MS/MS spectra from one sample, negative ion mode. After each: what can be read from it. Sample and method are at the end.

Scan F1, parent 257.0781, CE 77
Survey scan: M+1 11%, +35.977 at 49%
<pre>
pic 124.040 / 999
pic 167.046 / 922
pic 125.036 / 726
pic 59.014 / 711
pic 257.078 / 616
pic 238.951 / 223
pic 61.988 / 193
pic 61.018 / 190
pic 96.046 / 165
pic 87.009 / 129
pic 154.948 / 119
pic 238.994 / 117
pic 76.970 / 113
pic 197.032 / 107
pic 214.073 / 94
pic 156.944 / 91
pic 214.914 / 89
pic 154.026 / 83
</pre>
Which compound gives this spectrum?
Level 3: C10H14N2O6 | [M-H]- | 5-Methyluridine or isomer | Cc1cn(C2OC(CO)C(O)C2O)c(=O)[nH]c1=O. Compound class: Nucleosides, nucleotides, and analogues > Pyrimidine nucleosides. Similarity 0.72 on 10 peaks. Retention 3.0 min.
Peaks:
- 257.078 precursor
- 214.073 C9H12NO5- (HNCO lost)
- 167.046 C7H7N2O3- (C3H6O3 lost)
- 125.036 C5H5N2O2- (C5H8O4 lost)
- 124.040 C6H6NO2- (C4H7NO4 lost)
- 96.046 C5H6NO- (C5H7NO5 lost)
- 59.014 C2H3O2- (C8H10N2O4 lost)

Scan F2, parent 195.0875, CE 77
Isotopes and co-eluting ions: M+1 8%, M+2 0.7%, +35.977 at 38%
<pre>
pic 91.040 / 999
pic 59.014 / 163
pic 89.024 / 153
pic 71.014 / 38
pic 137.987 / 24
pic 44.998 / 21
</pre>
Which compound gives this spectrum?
Ion formula C7H15O6-; adduct and structure open. (p = 1.00). Retention 3.1 min.
Peaks:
- 91.040 C3H7O3- (C4H8O3 lost)
- 89.024 C3H5O3- (C4H10O3 lost)
- 59.014 C2H3O2- (C5H12O4 lost)
Possible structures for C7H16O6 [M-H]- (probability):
- 3-(2,3-dihydroxypropoxymethoxy)propane-1,2-diol, OCC(O)COCOCC(O)CO: 20%
- 2-(1,3-dihydroxypropan-2-yloxymethoxy)propane-1,3-diol, OCC(CO)OCOC(CO)CO: 5%
- not listed: 75%

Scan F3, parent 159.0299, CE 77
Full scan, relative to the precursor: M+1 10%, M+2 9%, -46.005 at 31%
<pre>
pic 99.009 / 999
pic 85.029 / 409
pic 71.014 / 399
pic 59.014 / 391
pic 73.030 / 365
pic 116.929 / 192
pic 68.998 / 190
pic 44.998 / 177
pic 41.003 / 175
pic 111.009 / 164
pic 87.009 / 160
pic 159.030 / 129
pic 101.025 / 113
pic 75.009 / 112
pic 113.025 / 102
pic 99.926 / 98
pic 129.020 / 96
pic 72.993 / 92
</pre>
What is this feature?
Ion formula C6H7O5-; adduct and structure open. (p = 1.00). Retention 3.1 min.
Peaks:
- 159.030 precursor
- 129.020 C5H5O4- (CH2O lost)
- 113.025 C5H5O3- (CH2O2 lost)
- 111.009 C5H3O3- (CH4O2 lost)
- 101.025 C4H5O3- (C2H2O2 lost)
- 99.009 C4H3O3- (C2H4O2 lost)
- 87.009 C3H3O3- (C3H4O2 lost)
- 85.029 C4H5O2- (C2H2O3 lost)
- 75.009 C2H3O3- (C4H4O2 lost)
- 73.030 C3H5O2- (C3H2O3 lost)
- 72.993 C2HO3- (C4H6O2 lost)
- 71.014 C3H3O2- (C3H4O3 lost)
- 68.998 C3HO2- (C3H6O3 lost)
- 59.014 C2H3O2- (C4H4O3 lost)
- 44.998 CHO2- (C5H6O3 lost)
- 41.003 C2HO- (C4H6O4 lost)

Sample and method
Sample origin: Mus musculus
MS platform: Thermo orbitrap exploris 240
Preparation in this study: Cells extracted with cold methanol containing D8-Phe, chloroform/water partition, 10-kDa filtration of aqueous phase; HILIC (BEH Amide) Vanquish coupled to Orbitrap Exploris 240, negative mode.
Treatment: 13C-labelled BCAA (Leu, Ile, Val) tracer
Genotype: control (empty vector)
Time: 24 h
Material: differentiated brown adipocytes
Sample: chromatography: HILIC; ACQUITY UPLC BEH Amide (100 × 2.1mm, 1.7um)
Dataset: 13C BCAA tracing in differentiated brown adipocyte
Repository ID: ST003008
